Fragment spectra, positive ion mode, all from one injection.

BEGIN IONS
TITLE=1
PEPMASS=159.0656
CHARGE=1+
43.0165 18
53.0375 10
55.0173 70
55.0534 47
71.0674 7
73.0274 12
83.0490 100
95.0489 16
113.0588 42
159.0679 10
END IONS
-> Ion formula C7H11O4+; adduct and structure open. (p = 0.99). It comes off at 1.3 min.
Fragment ions: 53.0375 C4H5+ | 55.0173 C3H3O+ | 55.0534 C4H7+ | 73.0274 C3H5O2+ (loss of C4H6O2) | 83.0490 C5H7O+ (loss of C2H4O3) | 95.0489 C6H7O+ (loss of CH2O2 + H2O) | 113.0588 C6H9O2+ (loss of CH2O2)

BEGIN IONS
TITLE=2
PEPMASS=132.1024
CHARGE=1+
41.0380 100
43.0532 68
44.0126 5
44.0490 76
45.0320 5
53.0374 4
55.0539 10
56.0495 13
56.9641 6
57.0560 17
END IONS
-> Ion C6H14NO2+, likely [M+H]+ of C6H13NO2; structure open. (p = 1.00). It comes off at 1.3 min.
Structure candidates for C6H13NO2 [M+H]+, most likely first: Leucine, CC(C)CC(N)C(=O)O (0.40) | Isoleucine, CCC(C)C(N)C(=O)O (0.20) | not listed (0.40)
Fragment ions: 41.0380 C3H5+ (loss of C3H9NO2) | 43.0532 C3H7+ (loss of C3H7NO2) | 44.0126 CH2NO+ (loss of C5H12O) | 44.0490 C2H6N+ (loss of C4H8O2) | 55.0539 C4H7+ (loss of C2H7NO2) | 56.0495 C3H6N+ (loss of C3H8O2)

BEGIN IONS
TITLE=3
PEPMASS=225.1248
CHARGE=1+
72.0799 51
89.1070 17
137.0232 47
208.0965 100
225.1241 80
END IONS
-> Ion C11H17N2O3+, likely [M+H]+ of C11H16N2O3; structure open. (p = 0.96). It comes off at 1.3 min.
Structure candidates for C11H16N2O3 [M+H]+, most likely first: N-(4-aminobutyl)-2,5-dihydroxybenzamide, NCCCCNC(=O)c1cc(O)ccc1O (0.25) | N-(4-aminobutyl)-2,4-dihydroxybenzamide, NCCCCNC(=O)c1ccc(O)cc1O (in silico) (0.05) | Aminochelin, NCCCCNC(=O)c1cccc(O)c1O (0.04) | not listed (0.66)
Fragment ions: 72.0799 C4H10N+ | 89.1070 C4H13N2+ | 137.0232 C7H5O3+ (loss of C4H12N2) | 208.0965 C11H14NO3+ (loss of NH3) | 225.1241 C11H17N2O3+ precursor

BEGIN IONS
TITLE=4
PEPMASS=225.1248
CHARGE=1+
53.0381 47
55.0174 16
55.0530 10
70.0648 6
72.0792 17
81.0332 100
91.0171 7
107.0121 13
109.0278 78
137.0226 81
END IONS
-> Ion C11H17N2O3+, likely [M+H]+ of C11H16N2O3; structure open. (p = 0.98). It comes off at 1.3 min.
Structure candidates for C11H16N2O3 [M+H]+, most likely first: N-(4-aminobutyl)-2,5-dihydroxybenzamide, NCCCCNC(=O)c1cc(O)ccc1O (0.17) | Aminochelin, NCCCCNC(=O)c1cccc(O)c1O (0.13) | N-(1-aminobutyl)-2,3-dihydroxybenzamide, CCCC(N)NC(=O)c1cccc(O)c1O (0.03) | not listed (0.67)
Fragment ions: 53.0381 C4H5+ | 55.0174 C3H3O+ | 70.0648 C4H8N+ | 81.0332 C5H5O+ | 109.0278 C6H5O2+ | 137.0226 C7H5O3+ (loss of C4H12N2)

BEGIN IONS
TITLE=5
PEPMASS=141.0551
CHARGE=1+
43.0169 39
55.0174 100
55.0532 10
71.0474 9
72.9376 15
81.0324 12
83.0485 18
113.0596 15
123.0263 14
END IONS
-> Ion formula C7H9O3+; adduct and structure open. (p = 1.00). It comes off at 1.3 min.
Fragment ions: 43.0169 C2H3O+ (loss of C5H6O2) | 55.0174 C3H3O+ (loss of C4H6O2) | 55.0532 C4H7+ (loss of C3H2O3) | 81.0324 C5H5O+ (loss of C2H4O2) | 83.0485 C5H7O+ (loss of C2H2O2) | 113.0596 C6H9O2+ (loss of CO)

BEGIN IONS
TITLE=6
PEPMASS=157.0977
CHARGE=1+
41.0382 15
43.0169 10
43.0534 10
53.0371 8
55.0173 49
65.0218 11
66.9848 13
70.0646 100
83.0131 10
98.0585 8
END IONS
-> Ion formula C7H13N2O2+; adduct and structure open. (p = 0.95). It comes off at 1.4 min.
Fragment ions: 41.0382 C3H5+ | 43.0169 C2H3O+ | 43.0534 C3H7+ | 55.0173 C3H3O+ | 70.0646 C4H8N+ (loss of C3H5NO2) | 83.0131 C4H3O2+ (loss of C3H10N2)

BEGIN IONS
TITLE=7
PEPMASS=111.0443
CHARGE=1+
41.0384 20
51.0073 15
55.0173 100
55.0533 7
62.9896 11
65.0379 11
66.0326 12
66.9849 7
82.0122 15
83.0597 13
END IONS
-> Ion formula C6H7O2+; adduct and structure open. (p = 0.96). It comes off at 1.4 min.
Structure candidates for C6H6O2 [M+H]+, most likely first: 2-Acetylfuran, CC(=O)c1ccco1 (0.22) | not listed (0.78)
Fragment ions: 41.0384 C3H5+ (loss of C3H2O2) | 55.0173 C3H3O+ (loss of C3H4O) | 55.0533 C4H7+ (loss of C2O2) | 65.0379 C5H5+ (loss of CH2O2)

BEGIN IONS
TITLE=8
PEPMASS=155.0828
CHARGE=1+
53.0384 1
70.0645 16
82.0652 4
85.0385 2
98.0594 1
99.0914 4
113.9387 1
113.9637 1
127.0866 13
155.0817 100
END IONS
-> Cyclo-prolylglycine, O=C1NCC(=O)N2CCCC12 or a close isomer (C7H10N2O2, [M+H]+). (p = 0.91). It comes off at 1.4 min.
Structure candidates for C7H10N2O2 [M+H]+, most likely first: Cyclo-prolylglycine, O=C1NCC(=O)N2CCCC12 (0.91) | not listed (0.09)
Fragment ions: 53.0384 C4H5+ | 70.0645 C4H8N+ (loss of C3H3NO2) | 82.0652 C5H8N+ (loss of C2H3NO2) | 85.0385 C3H5N2O+ (loss of C4H6O) | 98.0594 C5H8NO+ (loss of C2H3NO) | 99.0914 C5H11N2+ (loss of C2O2) | 127.0866 C6H11N2O+ (loss of CO) | 155.0817 C7H11N2O2+ precursor

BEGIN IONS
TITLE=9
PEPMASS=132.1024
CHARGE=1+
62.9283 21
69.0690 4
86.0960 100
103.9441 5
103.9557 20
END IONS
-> Ion C6H14NO2+, likely [M+H]+ of C6H13NO2; structure open. Likely class: Carboxylic acids and derivatives. (p = 0.95). It comes off at 1.4 min.
Structure candidates for C6H13NO2 [M+H]+, most likely first: Leucine, CC(C)CC(N)C(=O)O (0.39) | Isoleucine, CCC(C)C(N)C(=O)O (0.13) | not listed (0.48)
Fragment ions: 69.0690 C5H9+ (loss of CH5NO2) | 86.0960 C5H12N+ (loss of CH2O2)

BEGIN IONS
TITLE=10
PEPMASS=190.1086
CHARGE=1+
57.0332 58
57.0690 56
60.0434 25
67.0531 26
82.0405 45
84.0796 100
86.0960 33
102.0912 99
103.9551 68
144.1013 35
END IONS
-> Ion formula C8H16NO4+; adduct and structure open. (p = 0.99). It comes off at 1.4 min.
Fragment ions: 57.0332 C3H5O+ | 57.0690 C4H9+ | 60.0434 C2H6NO+ | 67.0531 C5H7+ | 84.0796 C5H10N+ | 86.0960 C5H12N+ | 102.0912 C5H12NO+ (loss of C3H4O3) | 144.1013 C7H14NO2+ (loss of CH2O2)

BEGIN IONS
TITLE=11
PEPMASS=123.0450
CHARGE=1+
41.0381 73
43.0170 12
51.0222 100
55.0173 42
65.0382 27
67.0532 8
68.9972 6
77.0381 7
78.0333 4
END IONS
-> Ion formula C7H7O2+; adduct and structure open. (p = 1.00). It comes off at 1.4 min.
Fragment ions: 41.0381 C3H5+ (loss of C4H2O2) | 43.0170 C2H3O+ (loss of C5H4O) | 51.0222 C4H3+ (loss of C3H4O2) | 55.0173 C3H3O+ (loss of C4H4O) | 65.0382 C5H5+ (loss of C2H2O2) | 67.0532 C5H7+ (loss of C2O2) | 68.9972 C3HO2+ (loss of C4H6) | 77.0381 C6H5+ (loss of CH2O2)

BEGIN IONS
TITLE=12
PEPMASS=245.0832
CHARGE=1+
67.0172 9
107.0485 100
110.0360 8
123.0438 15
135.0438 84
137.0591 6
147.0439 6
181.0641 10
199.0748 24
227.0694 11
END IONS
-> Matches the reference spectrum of piceatannol. Formula C14H12O4, ion [M+H]+, structure Oc1cc(O)cc(C=Cc2ccc(O)c(O)c2)c1. Alternative with the same formula: Oxyresveratrol (Oc1cc(O)cc(C=Cc2ccc(O)cc2O)c1). It comes off at 1.4 min.
Fragment ions: 107.0485 C7H7O+ | 123.0438 C7H7O2+ | 135.0438 C8H7O2+ | 137.0591 C8H9O2+ | 181.0641 C13H9O+ (loss of CH2O2 + H2O) | 199.0748 C13H11O2+ (loss of CH2O2) | 227.0694 C14H11O3+ (loss of H2O)

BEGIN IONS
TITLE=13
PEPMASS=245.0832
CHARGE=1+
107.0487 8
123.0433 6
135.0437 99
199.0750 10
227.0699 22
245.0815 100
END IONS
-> Formula C14H12O4, ion [M+H]+. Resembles piceatannol (Oc1cc(O)cc(C=Cc2ccc(O)c(O)c2)c1) but not peak for peak; possibly an isomer. It comes off at 1.5 min.
Fragment ions: 107.0487 C7H7O+ | 123.0433 C7H7O2+ | 135.0437 C8H7O2+ | 199.0750 C13H11O2+ (loss of CH2O2) | 227.0699 C14H11O3+ (loss of H2O) | 245.0815 C14H13O4+ precursor

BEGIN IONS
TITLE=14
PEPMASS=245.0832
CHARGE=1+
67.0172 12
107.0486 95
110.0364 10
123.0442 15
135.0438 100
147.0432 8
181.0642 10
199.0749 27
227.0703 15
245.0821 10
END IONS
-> Ion C14H13O4+, likely [M+H]+ of C14H12O4; structure open. Likely class: Stilbenes. (p = 0.99). It comes off at 1.5 min.
Structure candidates for C14H12O4 [M+H]+, most likely first: Oxyresveratrol, Oc1cc(O)cc(C=Cc2ccc(O)cc2O)c1 (0.15) | piceatannol, Oc1cc(O)cc(C=Cc2ccc(O)c(O)c2)c1 (0.11) | Gnetol, Oc1cc(O)cc(C=Cc2c(O)cccc2O)c1 (0.04) | 5-[(E)-2-(3,5-dihydroxyphenyl)ethenyl]benzene-1,3-diol, Oc1cc(O)cc(C=Cc2cc(O)cc(O)c2)c1 (0.03) | not listed (0.67)
Fragment ions: 67.0172 C4H3O+ | 107.0486 C7H7O+ | 110.0364 C6H6O2+• | 123.0442 C7H7O2+ | 135.0438 C8H7O2+ | 147.0432 C9H7O2+ (loss of C5H6O2) | 181.0642 C13H9O+ (loss of CH2O2 + H2O) | 199.0749 C13H11O2+ (loss of CH2O2) | 227.0703 C14H11O3+ (loss of H2O) | 245.0821 C14H13O4+ precursor

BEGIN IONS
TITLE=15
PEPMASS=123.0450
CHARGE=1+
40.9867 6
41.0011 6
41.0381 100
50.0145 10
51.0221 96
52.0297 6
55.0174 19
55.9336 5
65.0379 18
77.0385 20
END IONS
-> Ion formula C7H7O2+; adduct and structure open. (p = 1.00). It comes off at 1.5 min.
Fragment ions: 41.0011 C2HO+ (loss of C5H6O) | 41.0381 C3H5+ (loss of C4H2O2) | 50.0145 C4H2+• | 51.0221 C4H3+ (loss of C3H4O2) | 55.0174 C3H3O+ (loss of C4H4O) | 65.0379 C5H5+ (loss of C2H2O2) | 77.0385 C6H5+ (loss of CH2O2)

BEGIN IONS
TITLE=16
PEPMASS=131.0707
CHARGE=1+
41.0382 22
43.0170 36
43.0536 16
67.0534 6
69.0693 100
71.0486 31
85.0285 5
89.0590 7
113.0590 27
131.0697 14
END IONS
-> Putatively Mevalolactone (C6H10O3, [M+H]+): CC1(O)CCOC(=O)C1. It comes off at 1.5 min.
Fragment ions: 41.0382 C3H5+ (loss of C3H6O3) | 43.0170 C2H3O+ (loss of C4H8O2) | 43.0536 C3H7+ (loss of C3H4O3) | 67.0534 C5H7+ (loss of CH2O2 + H2O) | 69.0693 C5H9+ (loss of CH2O3) | 71.0486 C4H7O+ (loss of C2H4O2) | 85.0285 C4H5O2+ (loss of C2H6O) | 89.0590 C4H9O2+ (loss of C2H2O) | 113.0590 C6H9O2+ (loss of H2O) | 131.0697 C6H11O3+ precursor

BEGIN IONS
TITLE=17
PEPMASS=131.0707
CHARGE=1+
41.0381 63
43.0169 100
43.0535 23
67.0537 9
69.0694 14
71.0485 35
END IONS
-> Level 2: Mevalolactone | C6H10O3 | [M+H]+ | C1CC(C)(O)CC(=O)O1. It comes off at 1.5 min.
Fragment ions: 41.0381 C3H5+ (loss of C3H6O3) | 43.0169 C2H3O+ (loss of C4H8O2) | 43.0535 C3H7+ (loss of C3H4O3) | 67.0537 C5H7+ (loss of CH2O2 + H2O) | 69.0694 C5H9+ (loss of CH2O3) | 71.0485 C4H7O+ (loss of C2H4O2)

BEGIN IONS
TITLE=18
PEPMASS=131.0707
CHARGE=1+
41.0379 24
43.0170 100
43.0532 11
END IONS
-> Putatively Mevalolactone (C6H10O3, [M+H]+): C1COC(=O)CC1(C)O Stereochemistry is not determined. It comes off at 1.5 min.
Fragment ions: 41.0379 C3H5+ (loss of C3H6O3) | 43.0170 C2H3O+ (loss of C4H8O2) | 43.0532 C3H7+ (loss of C3H4O3)

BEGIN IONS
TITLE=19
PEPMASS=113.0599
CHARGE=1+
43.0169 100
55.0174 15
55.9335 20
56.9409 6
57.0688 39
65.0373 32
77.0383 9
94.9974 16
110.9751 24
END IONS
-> Ion C6H9O2+, likely [M+H]+ of C6H8O2; structure open. (p = 0.95). It comes off at 1.5 min.
Structure candidates for C6H8O2 [M+H]+, most likely first: 1,3-Cyclohexanedione, O=C1CCCC(=O)C1 (0.30) | not listed (0.70)
Fragment ions: 43.0169 C2H3O+ (loss of C4H6O) | 55.0174 C3H3O+ (loss of C3H6O) | 57.0688 C4H9+ (loss of C2O2) | 77.0383 C6H5+ (loss of 2 H2O)

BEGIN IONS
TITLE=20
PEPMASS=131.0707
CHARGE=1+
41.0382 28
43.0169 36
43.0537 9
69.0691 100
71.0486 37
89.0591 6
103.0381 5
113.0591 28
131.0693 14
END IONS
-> [M+H]+, C6H10O3, CC1(O)CCOC(=O)C1, Mevalolactone [level 2]. It comes off at 1.5 min.
Fragment ions: 41.0382 C3H5+ (loss of C3H6O3) | 43.0169 C2H3O+ (loss of C4H8O2) | 43.0537 C3H7+ (loss of C3H4O3) | 69.0691 C5H9+ (loss of CH2O3) | 71.0486 C4H7O+ (loss of C2H4O2) | 89.0591 C4H9O2+ (loss of C2H2O) | 103.0381 C4H7O3+ (loss of C2H4) | 113.0591 C6H9O2+ (loss of H2O) | 131.0693 C6H11O3+ precursor

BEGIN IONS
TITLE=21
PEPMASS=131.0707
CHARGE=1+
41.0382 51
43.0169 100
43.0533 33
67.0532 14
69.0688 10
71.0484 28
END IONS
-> [M+H]+ of Mevalolactone (C6H10O3); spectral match. CC1(O)CCOC(=O)C1 Regioisomers cannot be ruled out by MS2. It comes off at 1.5 min.
Fragment ions: 41.0382 C3H5+ (loss of C3H6O3) | 43.0169 C2H3O+ (loss of C4H8O2) | 43.0533 C3H7+ (loss of C3H4O3) | 67.0532 C5H7+ (loss of CH2O2 + H2O) | 69.0688 C5H9+ (loss of CH2O3) | 71.0484 C4H7O+ (loss of C2H4O2)

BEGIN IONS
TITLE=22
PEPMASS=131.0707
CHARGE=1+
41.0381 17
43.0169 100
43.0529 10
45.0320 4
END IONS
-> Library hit: Mevalolactone; C6H10O3; [M+H]+; CC1(O)CCOC(=O)C1. Stereochemistry is not determined. It comes off at 1.5 min.
Fragment ions: 41.0381 C3H5+ (loss of C3H6O3) | 43.0169 C2H3O+ (loss of C4H8O2)

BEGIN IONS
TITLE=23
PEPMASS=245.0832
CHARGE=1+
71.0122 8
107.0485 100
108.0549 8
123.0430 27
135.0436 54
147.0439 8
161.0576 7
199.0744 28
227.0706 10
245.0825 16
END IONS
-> Ion C14H13O4+, likely [M+H]+ of C14H12O4; structure open. (p = 0.95). It comes off at 1.5 min.
Structure candidates for C14H12O4 [M+H]+, most likely first: Oxyresveratrol, Oc1cc(O)cc(C=Cc2ccc(O)cc2O)c1 (0.15) | piceatannol, Oc1cc(O)cc(C=Cc2ccc(O)c(O)c2)c1 (0.11) | Gnetol, Oc1cc(O)cc(C=Cc2c(O)cccc2O)c1 (0.04) | 5-[(E)-2-(3,5-dihydroxyphenyl)ethenyl]benzene-1,3-diol, Oc1cc(O)cc(C=Cc2cc(O)cc(O)c2)c1 (0.03) | not listed (0.67)
Fragment ions: 71.0122 C3H3O2+ | 107.0485 C7H7O+ | 123.0430 C7H7O2+ | 135.0436 C8H7O2+ | 147.0439 C9H7O2+ (loss of C5H6O2) | 199.0744 C13H11O2+ (loss of CH2O2) | 227.0706 C14H11O3+ (loss of H2O) | 245.0825 C14H13O4+ precursor

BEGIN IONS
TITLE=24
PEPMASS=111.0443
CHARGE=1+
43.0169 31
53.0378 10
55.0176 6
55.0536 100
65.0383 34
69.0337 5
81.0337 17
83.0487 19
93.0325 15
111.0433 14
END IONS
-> Ion formula C6H7O2+; adduct and structure open. (p = 1.00). It comes off at 1.5 min.
Fragment ions: 43.0169 C2H3O+ (loss of C4H4O) | 53.0378 C4H5+ (loss of C2H2O2) | 55.0176 C3H3O+ (loss of C3H4O) | 55.0536 C4H7+ (loss of C2O2) | 65.0383 C5H5+ (loss of CH2O2) | 69.0337 C4H5O+ (loss of C2H2O) | 81.0337 C5H5O+ (loss of CH2O) | 83.0487 C5H7O+ (loss of CO) | 93.0325 C6H5O+ (loss of H2O) | 111.0433 C6H7O2+ precursor

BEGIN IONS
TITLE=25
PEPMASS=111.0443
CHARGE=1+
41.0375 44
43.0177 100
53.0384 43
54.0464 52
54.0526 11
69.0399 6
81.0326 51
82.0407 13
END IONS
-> Ion formula C6H7O2+; adduct and structure open. (p = 0.98). It comes off at 1.5 min.
Fragment ions: 41.0375 C3H5+ (loss of C3H2O2) | 43.0177 C2H3O+ (loss of C4H4O) | 53.0384 C4H5+ (loss of C2H2O2) | 81.0326 C5H5O+ (loss of CH2O)

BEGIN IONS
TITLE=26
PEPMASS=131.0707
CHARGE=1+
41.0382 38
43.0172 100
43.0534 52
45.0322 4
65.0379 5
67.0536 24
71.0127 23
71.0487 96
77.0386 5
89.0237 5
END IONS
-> Level 2: Mevalolactone | C6H10O3 | [M+H]+ | CC1(O)CCOC(=O)C1 No standard was run, so an isomer is possible. It comes off at 1.5 min.
Fragment ions: 41.0382 C3H5+ (loss of C3H6O3) | 43.0172 C2H3O+ (loss of C4H8O2) | 43.0534 C3H7+ (loss of C3H4O3) | 65.0379 C5H5+ (loss of CH6O3) | 67.0536 C5H7+ (loss of CH2O2 + H2O) | 71.0487 C4H7O+ (loss of C2H4O2)

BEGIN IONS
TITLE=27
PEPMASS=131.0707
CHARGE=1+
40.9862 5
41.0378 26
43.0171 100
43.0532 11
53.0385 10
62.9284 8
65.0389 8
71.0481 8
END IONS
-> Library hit: Mevalolactone; C6H10O3; [M+H]+; CC1(O)CCOC(=O)C1. It comes off at 1.6 min.
Fragment ions: 41.0378 C3H5+ (loss of C3H6O3) | 43.0171 C2H3O+ (loss of C4H8O2) | 43.0532 C3H7+ (loss of C3H4O3) | 53.0385 C4H5+ (loss of C2H6O3) | 65.0389 C5H5+ (loss of CH6O3) | 71.0481 C4H7O+ (loss of C2H4O2)

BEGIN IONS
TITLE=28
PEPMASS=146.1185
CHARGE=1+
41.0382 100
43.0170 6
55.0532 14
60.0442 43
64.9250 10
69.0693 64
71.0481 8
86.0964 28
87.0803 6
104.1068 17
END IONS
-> Ion formula C7H16NO2+; adduct and structure open. (p = 1.00). It comes off at 1.6 min.
Fragment ions: 41.0382 C3H5+ | 43.0170 C2H3O+ | 55.0532 C4H7+ (loss of C3H9NO2) | 60.0442 C2H6NO+ (loss of C5H10O) | 69.0693 C5H9+ (loss of C2H7NO2) | 71.0481 C4H7O+ (loss of C3H9NO) | 86.0964 C5H12N+ (loss of C2H4O2) | 87.0803 C5H11O+ (loss of C2H5NO) | 104.1068 C5H14NO+ (loss of C2H2O)

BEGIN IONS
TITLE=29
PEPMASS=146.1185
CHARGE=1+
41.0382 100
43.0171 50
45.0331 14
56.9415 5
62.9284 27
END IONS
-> Ion formula C7H16NO2+; adduct and structure open. (p = 1.00). It comes off at 1.6 min.
Fragment ions: 41.0382 C3H5+ | 43.0171 C2H3O+ | 45.0331 C2H5O+

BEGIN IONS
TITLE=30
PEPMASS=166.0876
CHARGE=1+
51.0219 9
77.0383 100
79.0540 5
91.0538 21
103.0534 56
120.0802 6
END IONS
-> [M+H]+, C9H11NO2, NC(Cc1ccccc1)C(=O)O, Phenylalanine [level 2] Isomers are not excluded. It comes off at 1.6 min.
Fragment ions: 51.0219 C4H3+ | 77.0383 C6H5+ phenyl | 79.0540 C6H7+ (loss of C3H5NO2) | 91.0538 C7H7+ benzyl/tropylium | 103.0534 C8H7+ (loss of CH5NO2) | 120.0802 C8H10N+ phenylalanine immonium

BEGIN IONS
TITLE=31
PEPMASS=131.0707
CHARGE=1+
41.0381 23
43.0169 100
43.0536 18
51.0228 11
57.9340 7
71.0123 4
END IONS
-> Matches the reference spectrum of Mevalolactone. Formula C6H10O3, ion [M+H]+, structure CC1(O)CCOC(=O)C1. Isomers are not excluded. It comes off at 1.6 min.
Fragment ions: 41.0381 C3H5+ (loss of C3H6O3) | 43.0169 C2H3O+ (loss of C4H8O2) | 43.0536 C3H7+ (loss of C3H4O3)

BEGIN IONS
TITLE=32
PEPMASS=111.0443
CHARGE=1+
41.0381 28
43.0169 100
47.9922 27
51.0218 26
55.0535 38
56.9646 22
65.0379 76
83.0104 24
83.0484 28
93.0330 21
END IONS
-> Ion C6H7O2+, likely [M+H]+ of C6H6O2; structure open. (p = 0.92). It comes off at 1.6 min.
Structure candidates for C6H6O2 [M+H]+, most likely first: 2-methyl-4h-pyran-4-one, Cc1cc(=O)cco1 (0.16) | 3-ethylcyclobut-3-ene-1,2-dione, CCc1cc(=O)c1=O (0.05) | 3-methylpyran-4-one, Cc1coccc1=O (0.05) | not listed (0.74)
Fragment ions: 41.0381 C3H5+ (loss of C3H2O2) | 43.0169 C2H3O+ (loss of C4H4O) | 51.0218 C4H3+ (loss of C2H4O2) | 55.0535 C4H7+ (loss of C2O2) | 65.0379 C5H5+ (loss of CH2O2) | 83.0484 C5H7O+ (loss of CO) | 93.0330 C6H5O+ (loss of H2O)

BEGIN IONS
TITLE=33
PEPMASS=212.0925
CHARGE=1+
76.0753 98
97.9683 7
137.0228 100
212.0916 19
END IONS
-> Ion C10H14NO4+, likely [M+H]+ of C10H13NO4; structure open. Likely class: Benzene and substituted derivatives. (p = 0.99). It comes off at 1.6 min.
Structure candidates for C10H13NO4 [M+H]+, most likely first: 2,3-dihydroxy-N-(3-hydroxypropyl)benzamide, O=C(NCCCO)c1cccc(O)c1O (0.25) | 2,5-dihydroxy-N-(3-hydroxypropyl)benzamide, O=C(NCCCO)c1cc(O)ccc1O (in silico) (0.03) | not listed (0.72)
Fragment ions: 76.0753 C3H10NO+ | 137.0228 C7H5O3+ (loss of C3H9NO) | 212.0916 C10H14NO4+ precursor

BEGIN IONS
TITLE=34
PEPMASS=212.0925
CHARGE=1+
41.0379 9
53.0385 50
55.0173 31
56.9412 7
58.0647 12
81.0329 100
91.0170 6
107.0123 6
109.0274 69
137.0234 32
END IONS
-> Ion C10H14NO4+, likely [M+H]+ of C10H13NO4; structure open. Likely class: Benzene and substituted derivatives. (p = 1.00). It comes off at 1.6 min.
Structure candidates for C10H13NO4 [M+H]+, most likely first: 2,3-dihydroxy-N-(3-hydroxypropyl)benzamide, O=C(NCCCO)c1cccc(O)c1O (0.32) | 2,5-dihydroxy-N-(2-hydroxypropyl)benzamide, CC(O)CNC(=O)c1cc(O)ccc1O (0.04) | 2,5-dihydroxy-N-(3-hydroxypropyl)benzamide, O=C(NCCCO)c1cc(O)ccc1O (in silico) (0.04) | not listed (0.60)
Fragment ions: 41.0379 C3H5+ | 53.0385 C4H5+ | 55.0173 C3H3O+ | 58.0647 C3H8N+ | 81.0329 C5H5O+ | 109.0274 C6H5O2+ | 137.0234 C7H5O3+ (loss of C3H9NO)

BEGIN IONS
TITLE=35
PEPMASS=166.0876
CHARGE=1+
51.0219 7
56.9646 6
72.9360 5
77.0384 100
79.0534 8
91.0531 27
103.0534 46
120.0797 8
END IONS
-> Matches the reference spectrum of Phenylalanine. Formula C9H11NO2, ion [M+H]+, structure NC(Cc1ccccc1)C(=O)O. It comes off at 1.6 min.
Fragment ions: 51.0219 C4H3+ | 77.0384 C6H5+ phenyl | 79.0534 C6H7+ (loss of C3H5NO2) | 91.0531 C7H7+ benzyl/tropylium | 103.0534 C8H7+ (loss of CH5NO2) | 120.0797 C8H10N+ phenylalanine immonium

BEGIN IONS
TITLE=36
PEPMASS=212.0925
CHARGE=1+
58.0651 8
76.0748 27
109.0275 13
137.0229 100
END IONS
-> Ion formula C10H14NO4+; adduct and structure open. (p = 1.00). It comes off at 1.6 min.
Fragment ions: 58.0651 C3H8N+ | 76.0748 C3H10NO+ | 109.0275 C6H5O2+ | 137.0229 C7H5O3+ (loss of C3H9NO)

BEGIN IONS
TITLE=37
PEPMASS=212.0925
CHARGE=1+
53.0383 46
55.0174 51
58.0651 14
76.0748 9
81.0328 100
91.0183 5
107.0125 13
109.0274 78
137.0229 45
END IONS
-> Ion formula C10H14NO4+; adduct and structure open. (p = 1.00). It comes off at 1.6 min.
Fragment ions: 53.0383 C4H5+ | 55.0174 C3H3O+ | 58.0651 C3H8N+ | 76.0748 C3H10NO+ | 81.0328 C5H5O+ | 109.0274 C6H5O2+ | 137.0229 C7H5O3+ (loss of C3H9NO)

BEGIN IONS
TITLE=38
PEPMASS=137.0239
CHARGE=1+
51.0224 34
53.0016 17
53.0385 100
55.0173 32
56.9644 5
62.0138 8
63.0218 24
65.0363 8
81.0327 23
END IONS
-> Ion formula C7H5O3+; adduct and structure open. Possibly formed in the source. (p = 1.00). It comes off at 1.6 min.
Fragment ions: 51.0224 C4H3+ (loss of C3H2O3) | 53.0016 C3HO+ (loss of C4H4O2) | 53.0385 C4H5+ (loss of C3O3) | 55.0173 C3H3O+ (loss of C4H2O2) | 63.0218 C5H3+ (loss of C2H2O3) | 81.0327 C5H5O+ (loss of C2O2)

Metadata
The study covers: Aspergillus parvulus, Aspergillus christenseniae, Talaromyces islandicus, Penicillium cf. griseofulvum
Instrument: 6545 Q-TOF LC/MS
Dataset: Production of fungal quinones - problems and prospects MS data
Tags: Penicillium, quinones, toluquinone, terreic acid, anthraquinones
